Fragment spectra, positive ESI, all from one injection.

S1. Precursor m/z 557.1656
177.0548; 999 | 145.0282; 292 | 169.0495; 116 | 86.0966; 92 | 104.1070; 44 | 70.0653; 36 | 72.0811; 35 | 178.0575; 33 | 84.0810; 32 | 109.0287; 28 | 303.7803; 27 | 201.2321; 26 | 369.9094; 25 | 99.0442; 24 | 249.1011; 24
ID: Ion formula C28H29O12+; adduct and structure open. Class: Cinnamic acids and derivatives. Elutes at 285 s.
Peaks:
  m/z 177.0548 C10H9O3+
  m/z 169.0495 C8H9O4+
  m/z 145.0282 C9H5O2+

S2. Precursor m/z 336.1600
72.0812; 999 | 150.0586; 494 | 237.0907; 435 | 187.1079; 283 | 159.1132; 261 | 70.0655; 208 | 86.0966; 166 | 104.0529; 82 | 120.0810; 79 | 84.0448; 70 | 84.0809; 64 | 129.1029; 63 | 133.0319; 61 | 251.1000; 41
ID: Ion C13H26N3O5S+, likely [M+H]+ of C13H25N3O5S; structure open. Class: Polypeptides. Elutes at 57 s.
Peaks:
  m/z 237.0907 C8H17N2O4S+ (loss of C5H9NO)
  m/z 187.1079 C8H15N2O3+
  m/z 159.1132 C7H15N2O2+
  m/z 150.0586 C5H12NO2S+
  m/z 133.0319 C5H9O2S+
  m/z 129.1029 C6H13N2O+
  m/z 120.0810 C8H10N+
  m/z 104.0529 C4H10NS+
  m/z 86.0966 C5H12N+
  m/z 84.0809 C5H10N+
  m/z 84.0448 C4H6NO+
  m/z 72.0812 C4H10N+
  m/z 70.0655 C4H8N+
Possible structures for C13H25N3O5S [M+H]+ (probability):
  Val-Ser-Met, CSCCC(NC(=O)C(CO)NC(=O)C(N)C(C)C)C(=O)O: 49%
  not listed: 51%

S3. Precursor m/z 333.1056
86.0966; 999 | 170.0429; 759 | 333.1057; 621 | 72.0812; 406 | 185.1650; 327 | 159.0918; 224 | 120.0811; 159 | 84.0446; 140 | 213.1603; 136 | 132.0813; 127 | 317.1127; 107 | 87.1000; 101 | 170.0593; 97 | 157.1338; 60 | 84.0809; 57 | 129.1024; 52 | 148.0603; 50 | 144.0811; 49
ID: Ion C14H18N2NaO6+, likely [M+Na]+ of C14H18N2O6; structure open. Class: Carboxylic acids and derivatives. Elutes at 52 s.
Peaks:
  m/z 333.1057 precursor
  m/z 170.0593 C11H8NO+
  m/z 170.0429 C5H9NNaO4+
  m/z 159.0918 C10H11N2+
  m/z 148.0603 C5H10NO4+
  m/z 144.0811 C10H10N+
  m/z 132.0813 C9H10N+
  m/z 129.1024 C6H13N2O+
  m/z 120.0811 C8H10N+
  m/z 86.0966 C5H12N+
  m/z 84.0809 C5H10N+
  m/z 84.0446 C4H6NO+
  m/z 72.0812 C4H10N+

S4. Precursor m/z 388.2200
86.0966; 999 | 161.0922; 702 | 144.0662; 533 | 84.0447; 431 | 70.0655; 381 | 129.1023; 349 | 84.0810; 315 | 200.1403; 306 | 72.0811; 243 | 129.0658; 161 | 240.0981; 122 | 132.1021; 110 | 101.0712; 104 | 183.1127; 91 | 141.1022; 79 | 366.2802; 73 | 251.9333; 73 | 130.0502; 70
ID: Ion C16H30N5O6+, likely [M+H]+ of C16H29N5O6; structure open. Elutes at 59 s.
Peaks:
  m/z 240.0981 C10H14N3O4+
  m/z 200.1403 C9H18N3O2+
  m/z 183.1127 C9H15N2O2+
  m/z 161.0922 C6H13N2O3+
  m/z 144.0662 C6H10NO3+
  m/z 141.1022 C7H13N2O+
  m/z 132.1021 C6H14NO2+
  m/z 130.0502 C5H8NO3+
  m/z 129.1023 C6H13N2O+
  m/z 129.0658 C5H9N2O2+
  m/z 101.0712 C4H9N2O+
  m/z 86.0966 C5H12N+
  m/z 84.0810 C5H10N+
  m/z 84.0447 C4H6NO+
  m/z 72.0811 C4H10N+
  m/z 70.0655 C4H8N+

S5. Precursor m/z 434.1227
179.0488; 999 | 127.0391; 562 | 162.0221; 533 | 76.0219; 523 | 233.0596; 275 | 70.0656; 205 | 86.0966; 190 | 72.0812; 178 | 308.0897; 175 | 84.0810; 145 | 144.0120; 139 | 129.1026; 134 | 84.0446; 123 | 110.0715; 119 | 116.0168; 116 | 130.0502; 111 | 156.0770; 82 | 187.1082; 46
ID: Ion C16H24N3O9S+, likely [M+H]+ of C16H23N3O9S; structure open. Elutes at 28 s.
Peaks:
  m/z 308.0897 C15H16O7+•
  m/z 187.1082 C8H15N2O3+
  m/z 162.0221 C5H8NO3S+
  m/z 156.0770 C6H10N3O2+
  m/z 144.0120 C5H6NO2S+
  m/z 130.0502 C5H8NO3+
  m/z 129.1026 C6H13N2O+
  m/z 127.0391 C6H7O3+
  m/z 116.0168 C4H6NOS+
  m/z 110.0715 C5H8N3+
  m/z 86.0966 C5H12N+
  m/z 84.0810 C5H10N+
  m/z 84.0446 C4H6NO+
  m/z 76.0219 C2H6NS+
  m/z 72.0812 C4H10N+
  m/z 70.0656 C4H8N+

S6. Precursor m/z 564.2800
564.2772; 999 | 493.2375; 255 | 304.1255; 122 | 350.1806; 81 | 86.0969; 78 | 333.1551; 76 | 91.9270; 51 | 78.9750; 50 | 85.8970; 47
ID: Not annotated. Elutes at 35 s.

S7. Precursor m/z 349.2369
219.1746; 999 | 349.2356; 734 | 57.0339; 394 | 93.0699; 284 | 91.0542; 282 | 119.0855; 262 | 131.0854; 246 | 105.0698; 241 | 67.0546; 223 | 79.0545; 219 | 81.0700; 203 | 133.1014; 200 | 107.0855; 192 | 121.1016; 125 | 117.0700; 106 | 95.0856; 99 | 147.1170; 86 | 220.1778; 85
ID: Not annotated. Elutes at 338 s.

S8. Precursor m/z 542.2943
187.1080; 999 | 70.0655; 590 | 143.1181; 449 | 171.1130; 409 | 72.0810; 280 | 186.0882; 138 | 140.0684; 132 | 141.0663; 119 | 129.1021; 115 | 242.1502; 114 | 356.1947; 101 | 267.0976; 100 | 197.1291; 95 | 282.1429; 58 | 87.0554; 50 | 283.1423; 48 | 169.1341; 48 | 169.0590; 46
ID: Ion C23H40N7O8+, likely [M+H]+ of C23H39N7O8; structure open. Elutes at 35 s.
Peaks:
  m/z 267.0976 C12H15N2O5+
  m/z 242.1502 C11H20N3O3+
  m/z 197.1291 C10H17N2O2+
  m/z 187.1080 C8H15N2O3+
  m/z 186.0882 C7H12N3O3+
  m/z 171.1130 C8H15N2O2+
  m/z 169.1341 C9H17N2O+
  m/z 143.1181 C7H15N2O+
  m/z 141.0663 C6H9N2O2+
  m/z 129.1021 C6H13N2O+
  m/z 87.0554 C3H7N2O+
  m/z 72.0810 C4H10N+
  m/z 70.0655 C4H8N+

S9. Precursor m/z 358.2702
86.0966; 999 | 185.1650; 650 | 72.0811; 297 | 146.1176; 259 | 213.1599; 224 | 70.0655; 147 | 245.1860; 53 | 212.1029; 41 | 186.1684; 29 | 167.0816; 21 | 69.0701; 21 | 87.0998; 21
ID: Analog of H-Leu-Ile-OH (CCC(C)C(NC(=O)C(N)CC(C)C)C(=O)O); mass difference +113.0841, +C6H11NO. Ion C18H36N3O4+, neutral C18H35N3O4. Most simply a leucine or isoleucine residue added, position undetermined. The link is tentative. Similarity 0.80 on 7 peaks. Elutes at 208 s.
Peaks:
  m/z 245.1860 C12H25N2O3+
  m/z 185.1650 C10H21N2O+
  m/z 146.1176 C7H16NO2+
  m/z 86.0966 C5H12N+
  m/z 72.0811 C4H10N+
  m/z 70.0655 C4H8N+
  m/z 69.0701 C5H9+

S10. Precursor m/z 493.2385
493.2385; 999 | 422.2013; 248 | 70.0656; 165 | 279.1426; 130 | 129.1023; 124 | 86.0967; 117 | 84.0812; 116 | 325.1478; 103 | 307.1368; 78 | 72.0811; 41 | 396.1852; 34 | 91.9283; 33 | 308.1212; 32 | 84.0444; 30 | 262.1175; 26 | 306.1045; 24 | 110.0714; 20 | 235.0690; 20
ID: Ion C20H34N6NaO7+, likely [M+Na]+ of C20H34N6O7; structure open. Class: Polypeptides. Elutes at 30 s.
Peaks:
  m/z 493.2385 precursor
  m/z 422.2013 C17H29N5NaO6+ (loss of C3H5NO)
  m/z 396.1852 C15H27N5NaO6+ (loss of C5H7NO)
  m/z 306.1045 C9H16N5O7+
  m/z 235.0690 C9H12N2NaO4+
  m/z 129.1023 C6H13N2O+
  m/z 110.0714 C5H8N3+
  m/z 86.0967 C5H12N+
  m/z 84.0812 C5H10N+
  m/z 84.0444 C4H6NO+
  m/z 72.0811 C4H10N+
  m/z 70.0656 C4H8N+

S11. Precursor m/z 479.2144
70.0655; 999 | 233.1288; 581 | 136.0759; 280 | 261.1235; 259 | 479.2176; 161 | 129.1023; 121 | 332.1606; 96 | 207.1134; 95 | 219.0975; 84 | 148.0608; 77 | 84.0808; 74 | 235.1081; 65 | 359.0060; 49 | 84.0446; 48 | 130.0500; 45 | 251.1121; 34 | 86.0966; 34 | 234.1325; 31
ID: Ion C22H31N4O8+, likely [M+H]+ of C22H30N4O8; structure open. Class: Polypeptides. Elutes at 30 s.
Peaks:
  m/z 479.2176 precursor
  m/z 332.1606 C17H22N3O4+
  m/z 261.1235 C14H17N2O3+
  m/z 235.1081 C12H15N2O3+
  m/z 233.1288 C13H17N2O2+
  m/z 219.0975 C8H15N2O5+
  m/z 207.1134 C11H15N2O2+
  m/z 148.0608 C5H10NO4+
  m/z 136.0759 C8H10NO+
  m/z 130.0500 C5H8NO3+
  m/z 129.1023 C6H13N2O+
  m/z 84.0808 C5H10N+
  m/z 84.0446 C4H6NO+
  m/z 70.0655 C4H8N+
Possible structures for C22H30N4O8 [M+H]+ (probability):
  CC(NC(=O)C(Cc1ccc(O)cc1)NC(=O)C1CCCN1)C(=O)NC(CCC(=O)O)C(=O)O (in silico): 21%
  not listed: 79%

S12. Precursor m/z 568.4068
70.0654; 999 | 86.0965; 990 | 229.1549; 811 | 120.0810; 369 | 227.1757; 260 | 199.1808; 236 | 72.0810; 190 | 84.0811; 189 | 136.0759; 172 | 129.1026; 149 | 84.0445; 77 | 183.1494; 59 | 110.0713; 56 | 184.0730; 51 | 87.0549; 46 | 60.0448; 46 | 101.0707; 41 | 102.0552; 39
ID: Ion formula C29H54N5O6+; adduct and structure open. Elutes at 230 s.
Peaks:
  m/z 229.1549 C11H21N2O3+
  m/z 227.1757 C12H23N2O2+
  m/z 199.1808 C11H23N2O+
  m/z 183.1494 C10H19N2O+
  m/z 136.0759 C8H10NO+
  m/z 129.1026 C6H13N2O+
  m/z 120.0810 C8H10N+
  m/z 110.0713 C5H8N3+
  m/z 101.0707 C4H9N2O+
  m/z 87.0549 C3H7N2O+
  m/z 86.0965 C5H12N+
  m/z 84.0811 C5H10N+
  m/z 84.0445 C4H6NO+
  m/z 72.0810 C4H10N+
  m/z 70.0654 C4H8N+
  m/z 60.0448 C2H6NO+

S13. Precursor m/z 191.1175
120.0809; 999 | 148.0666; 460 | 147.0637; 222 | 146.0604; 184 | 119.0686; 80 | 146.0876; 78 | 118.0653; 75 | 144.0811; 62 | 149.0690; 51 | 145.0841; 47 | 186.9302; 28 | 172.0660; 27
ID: Ion C11H15N2O+, likely [M+H]+ of C11H14N2O; structure open. Elutes at 55 s.
Peaks:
  m/z 146.0604 C9H8NO+ (loss of C2H7N)
  m/z 144.0811 C10H10N+ (loss of CH5NO)
  m/z 120.0809 C8H10N+ (loss of C3H5NO)
  m/z 118.0653 C8H8N+ (loss of C3H7NO)

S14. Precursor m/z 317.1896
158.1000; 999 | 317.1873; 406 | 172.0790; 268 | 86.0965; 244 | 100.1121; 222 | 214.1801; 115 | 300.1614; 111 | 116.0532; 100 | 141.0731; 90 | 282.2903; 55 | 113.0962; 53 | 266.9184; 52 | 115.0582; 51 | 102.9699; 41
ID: Ion C15H29N2O3S+, likely [M+H]+ of C15H28N2O3S; structure open. Elutes at 291 s.
Peaks:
  m/z 317.1873 precursor
  m/z 214.1801 C12H24NO2+
  m/z 172.0790 C8H14NOS+
  m/z 158.1000 C8H16NS+
  m/z 141.0731 C8H13S+
  m/z 116.0532 C5H10NS+
  m/z 115.0582 C6H11S+
  m/z 113.0962 C7H13O+
  m/z 100.1121 C6H14N+
  m/z 86.0965 C5H12N+

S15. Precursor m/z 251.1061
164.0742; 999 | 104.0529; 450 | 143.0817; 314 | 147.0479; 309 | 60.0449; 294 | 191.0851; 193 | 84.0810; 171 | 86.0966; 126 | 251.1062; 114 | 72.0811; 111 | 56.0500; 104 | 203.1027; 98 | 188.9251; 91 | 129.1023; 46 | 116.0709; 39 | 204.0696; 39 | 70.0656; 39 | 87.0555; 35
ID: Ion C9H19N2O4S+, likely [M+H]+ of C9H18N2O4S; structure open. Class: Carboxylic acids and derivatives. Elutes at 40 s.
Peaks:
  m/z 251.1062 precursor
  m/z 203.1027 C8H15N2O4+ (loss of CH4S)
  m/z 191.0851 C7H15N2O2S+ (loss of C2H4O2)
  m/z 164.0742 C6H14NO2S+ (loss of C3H5NO2)
  m/z 147.0479 C6H11O2S+
  m/z 143.0817 C6H11N2O2+
  m/z 129.1023 C6H13N2O+
  m/z 104.0529 C4H10NS+
  m/z 86.0966 C5H12N+
  m/z 84.0810 C5H10N+
  m/z 72.0811 C4H10N+
  m/z 60.0449 C2H6NO+
  m/z 56.0500 C3H6N+
Possible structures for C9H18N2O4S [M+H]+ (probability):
  COC(=O)C(CCSC)NC(=O)C(N)CO (in silico): 19%
  not listed: 81%

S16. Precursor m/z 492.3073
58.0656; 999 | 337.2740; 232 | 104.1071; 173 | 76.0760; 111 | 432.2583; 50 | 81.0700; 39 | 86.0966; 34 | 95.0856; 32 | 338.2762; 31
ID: Ion C24H47NO7P+, likely [M+H]+ of C24H46NO7P; structure open. Elutes at 363 s.
Peaks:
  m/z 337.2740 C21H37O3+
  m/z 104.1071 C5H14NO+
  m/z 76.0760 C3H10NO+
  m/z 58.0656 C3H8N+
Possible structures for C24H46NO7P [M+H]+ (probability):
  CCCCCC=CCC=CCCCCCCCC(=O)OCC(O)COP(=O)(O)OCCNC (in silico): 16%
  CCCCCC=CCC=CCCCCCCCC(=O)OC(CO)COP(=O)(O)OCCNC (in silico): 6%
  not listed: 78%

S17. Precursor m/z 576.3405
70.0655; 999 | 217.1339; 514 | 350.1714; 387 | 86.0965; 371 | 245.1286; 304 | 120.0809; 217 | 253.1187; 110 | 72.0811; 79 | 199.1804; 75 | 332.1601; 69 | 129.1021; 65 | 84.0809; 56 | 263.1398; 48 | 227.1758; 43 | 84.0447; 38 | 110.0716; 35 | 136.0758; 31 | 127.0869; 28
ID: Ion C29H46N5O7+, likely [M+H]+ of C29H45N5O7; structure open. Class: Polypeptides. Elutes at 200 s.
Peaks:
  m/z 350.1714 C17H24N3O5+
  m/z 332.1601 C17H22N3O4+
  m/z 263.1398 C14H19N2O3+
  m/z 253.1187 C12H17N2O4+
  m/z 245.1286 C14H17N2O2+
  m/z 227.1758 C12H23N2O2+
  m/z 217.1339 C13H17N2O+
  m/z 199.1804 C11H23N2O+
  m/z 129.1021 C6H13N2O+
  m/z 120.0809 C8H10N+
  m/z 86.0965 C5H12N+
  m/z 84.0809 C5H10N+
  m/z 72.0811 C4H10N+
  m/z 70.0655 C4H8N+

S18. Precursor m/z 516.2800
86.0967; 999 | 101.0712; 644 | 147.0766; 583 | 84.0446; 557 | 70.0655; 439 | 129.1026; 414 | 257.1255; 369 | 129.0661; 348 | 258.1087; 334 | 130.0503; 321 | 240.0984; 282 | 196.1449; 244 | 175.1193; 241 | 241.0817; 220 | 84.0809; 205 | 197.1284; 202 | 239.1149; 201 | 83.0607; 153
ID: Ion C21H38N7O8+, likely [M+H]+ of C21H37N7O8; structure open. Class: Polypeptides. Elutes at 26 s.
Peaks:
  m/z 258.1087 C10H16N3O5+
  m/z 257.1255 C10H17N4O4+
  m/z 241.0817 C10H13N2O5+
  m/z 239.1149 C10H15N4O3+
  m/z 197.1284 C10H17N2O2+
  m/z 196.1449 C10H18N3O+
  m/z 175.1193 C6H15N4O2+
  m/z 147.0766 C5H11N2O3+
  m/z 130.0503 C5H8NO3+
  m/z 129.1026 C6H13N2O+
  m/z 129.0661 C5H9N2O2+
  m/z 101.0712 C4H9N2O+
  m/z 86.0967 C5H12N+
  m/z 84.0809 C5H10N+
  m/z 84.0446 C4H6NO+
  m/z 83.0607 C4H7N2+
  m/z 70.0655 C4H8N+

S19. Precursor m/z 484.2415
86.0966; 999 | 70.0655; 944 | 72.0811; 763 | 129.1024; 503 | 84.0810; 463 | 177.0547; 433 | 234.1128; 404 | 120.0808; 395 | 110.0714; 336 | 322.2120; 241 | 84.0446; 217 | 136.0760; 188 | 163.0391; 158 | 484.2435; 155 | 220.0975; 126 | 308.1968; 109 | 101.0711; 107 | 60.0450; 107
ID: Ion C26H34N3O6+, likely [M+H]+ of C26H33N3O6; structure open. Elutes at 171 s.
Peaks:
  m/z 484.2435 precursor
  m/z 322.2120 C17H28N3O3+
  m/z 308.1968 C16H26N3O3+
  m/z 234.1128 C13H16NO3+
  m/z 220.0975 C12H14NO3+
  m/z 177.0547 C10H9O3+
  m/z 163.0391 C9H7O3+
  m/z 136.0760 C8H10NO+
  m/z 129.1024 C6H13N2O+
  m/z 120.0808 C8H10N+
  m/z 110.0714 C5H8N3+
  m/z 101.0711 C4H9N2O+
  m/z 86.0966 C5H12N+
  m/z 84.0810 C5H10N+
  m/z 84.0446 C4H6NO+
  m/z 72.0811 C4H10N+
  m/z 70.0655 C4H8N+
  m/z 60.0450 C2H6NO+
Possible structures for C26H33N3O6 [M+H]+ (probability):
  Caffeoyl,feruloyl-spermidine, COc1cc(C=CC(=O)NCCCCNCCCNC(=O)C=Cc2ccc(O)c(O)c2)ccc1O: 10%
  COc1cc(C=CC(=O)NCCCNCCCCNC(=O)C=Cc2ccc(O)c(O)c2)ccc1O (in silico): 9%
  not listed: 81%

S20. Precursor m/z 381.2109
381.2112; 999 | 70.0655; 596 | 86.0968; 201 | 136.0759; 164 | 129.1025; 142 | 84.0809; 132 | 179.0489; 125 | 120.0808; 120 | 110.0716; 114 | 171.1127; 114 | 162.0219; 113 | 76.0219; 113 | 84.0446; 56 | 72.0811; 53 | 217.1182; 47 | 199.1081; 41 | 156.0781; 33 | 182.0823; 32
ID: Ion C16H30N4NaO5+, likely [M+Na]+ of C16H30N4O5; structure open. Class: Polypeptides. Another ion of the same compound would help confirm this. Elutes at 40 s.
Peaks:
  m/z 381.2112 precursor
  m/z 217.1182 C9H17N2O4+
  m/z 199.1081 C9H15N2O3+
  m/z 182.0823 C9H12NO3+
  m/z 179.0489 C13H7O+
  m/z 171.1127 C8H15N2O2+
  m/z 156.0781 C9H11NNa+
  m/z 136.0759 C8H10NO+
  m/z 129.1025 C6H13N2O+
  m/z 120.0808 C8H10N+
  m/z 110.0716 C5H8N3+
  m/z 86.0968 C5H12N+
  m/z 84.0809 C5H10N+
  m/z 84.0446 C4H6NO+
  m/z 72.0811 C4H10N+
  m/z 70.0655 C4H8N+

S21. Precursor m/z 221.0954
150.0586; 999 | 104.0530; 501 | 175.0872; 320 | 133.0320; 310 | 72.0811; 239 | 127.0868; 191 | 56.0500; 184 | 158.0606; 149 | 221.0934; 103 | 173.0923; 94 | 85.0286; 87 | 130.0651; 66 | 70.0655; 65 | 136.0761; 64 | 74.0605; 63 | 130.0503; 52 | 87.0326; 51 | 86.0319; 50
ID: Ion C8H17N2O3S+, likely [M+H]+ of C8H16N2O3S; structure open. Class: Carboxylic acids and derivatives. Elutes at 24 s.
Peaks:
  m/z 221.0934 precursor
  m/z 173.0923 C7H13N2O3+ (loss of CH4S)
  m/z 150.0586 C5H12NO2S+ (loss of C3H5NO)
  m/z 136.0761 C8H10NO+ (loss of H7NO2S)
  m/z 133.0320 C5H9O2S+ (loss of C3H8N2O)
  m/z 130.0503 C5H8NO3+ (loss of C3H9NS)
  m/z 127.0868 C6H11N2O+ (loss of C2H6O2S)
  m/z 104.0530 C4H10NS+
  m/z 85.0286 C4H5O2+
  m/z 74.0605 C3H8NO+
  m/z 72.0811 C4H10N+
  m/z 70.0655 C4H8N+
  m/z 56.0500 C3H6N+
Possible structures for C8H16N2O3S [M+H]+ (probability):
  Alanyl-methionine, CSCCC(NC(=O)C(C)N)C(=O)O: 30%
  not listed: 70%

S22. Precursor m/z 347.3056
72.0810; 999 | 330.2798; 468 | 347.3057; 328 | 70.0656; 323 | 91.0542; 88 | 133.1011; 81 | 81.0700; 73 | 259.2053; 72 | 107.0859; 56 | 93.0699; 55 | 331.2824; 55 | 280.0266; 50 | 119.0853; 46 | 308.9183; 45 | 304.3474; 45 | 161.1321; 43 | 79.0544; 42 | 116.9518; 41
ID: Ion formula C22H39N2O+; adduct and structure open. Elutes at 292 s.
Peaks:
  m/z 347.3057 precursor
  m/z 330.2798 C22H36NO+ (loss of NH3)
  m/z 259.2053 C18H27O+ (loss of C4H12N2)
  m/z 161.1321 C12H17+
  m/z 133.1011 C10H13+
  m/z 119.0853 C9H11+
  m/z 107.0859 C8H11+
  m/z 93.0699 C7H9+
  m/z 91.0542 C7H7+
  m/z 81.0700 C6H9+
  m/z 79.0544 C6H7+
  m/z 72.0810 C4H10N+
  m/z 70.0656 C4H8N+

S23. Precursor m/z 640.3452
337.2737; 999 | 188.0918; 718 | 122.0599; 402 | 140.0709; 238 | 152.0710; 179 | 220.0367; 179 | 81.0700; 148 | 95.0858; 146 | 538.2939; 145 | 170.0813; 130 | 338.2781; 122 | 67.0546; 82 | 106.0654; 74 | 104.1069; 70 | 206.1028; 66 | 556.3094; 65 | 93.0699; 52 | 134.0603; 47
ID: Ion C29H55NO12P+, likely [M+H]+ of C29H54NO12P; structure open. Elutes at 350 s.
Peaks:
  m/z 538.2939 C28H45NO7P+
  m/z 337.2737 C21H37O3+
  m/z 220.0367 C7H11NO5P+
  m/z 206.1028 C8H16NO5+
  m/z 188.0918 C8H14NO4+
  m/z 170.0813 C8H12NO3+
  m/z 152.0710 C8H10NO2+
  m/z 140.0709 C7H10NO2+
  m/z 134.0603 C8H8NO+
  m/z 122.0599 C7H8NO+
  m/z 106.0654 C7H8N+
  m/z 104.1069 C5H14NO+
  m/z 95.0858 C7H11+
  m/z 93.0699 C7H9+
  m/z 81.0700 C6H9+
  m/z 67.0546 C5H7+
Possible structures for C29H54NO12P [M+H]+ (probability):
  CCCCCC=CCC=CCCCCCCCC(=O)OCC(O)COP(=O)(O)OCCNCC1(O)OCC(O)C(O)C1O: 39%
  CCCCCC=CCC=CCCCCCCCC(=O)OC(CO)COP(=O)(O)OCCNCC1(O)OCC(O)C(O)C1O: 27%
  Hexosyl LPE 18:2, CCCCCC=CCC=CCCCCCCCC(=O)OC(CO)COP(=O)(O)OCCNC1OC(CO)C(O)C(O)C1O: 6%
  not listed: 28%

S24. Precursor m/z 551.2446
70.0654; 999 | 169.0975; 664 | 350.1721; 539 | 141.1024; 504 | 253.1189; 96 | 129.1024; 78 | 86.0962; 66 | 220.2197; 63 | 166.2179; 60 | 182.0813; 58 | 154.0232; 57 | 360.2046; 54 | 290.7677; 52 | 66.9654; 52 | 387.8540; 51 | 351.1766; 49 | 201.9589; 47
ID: Ion C24H35N6O9+, likely [M+H]+ of C24H34N6O9; structure open. Class: Polypeptides. Elutes at 50 s.
Peaks:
  m/z 350.1721 C17H24N3O5+
  m/z 182.0813 C9H12NO3+
  m/z 169.0975 C8H13N2O2+
  m/z 141.1024 C7H13N2O+
  m/z 129.1024 C6H13N2O+
  m/z 86.0962 C5H12N+
  m/z 70.0654 C4H8N+

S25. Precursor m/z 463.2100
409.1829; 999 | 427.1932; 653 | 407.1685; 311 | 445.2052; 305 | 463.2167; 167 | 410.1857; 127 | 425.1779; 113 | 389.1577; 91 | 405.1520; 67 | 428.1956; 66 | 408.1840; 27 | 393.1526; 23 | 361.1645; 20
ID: No confident match or formula. Elutes at 295 s.

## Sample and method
Organism: Mus musculus
MS platform: Q Exactive
Run details: method: reverse phase C18, positive ESI, Q Exactive; material: stomach; extract: methanol-water (1:1)
Title: ABX 3D Mouse Plates 1-16
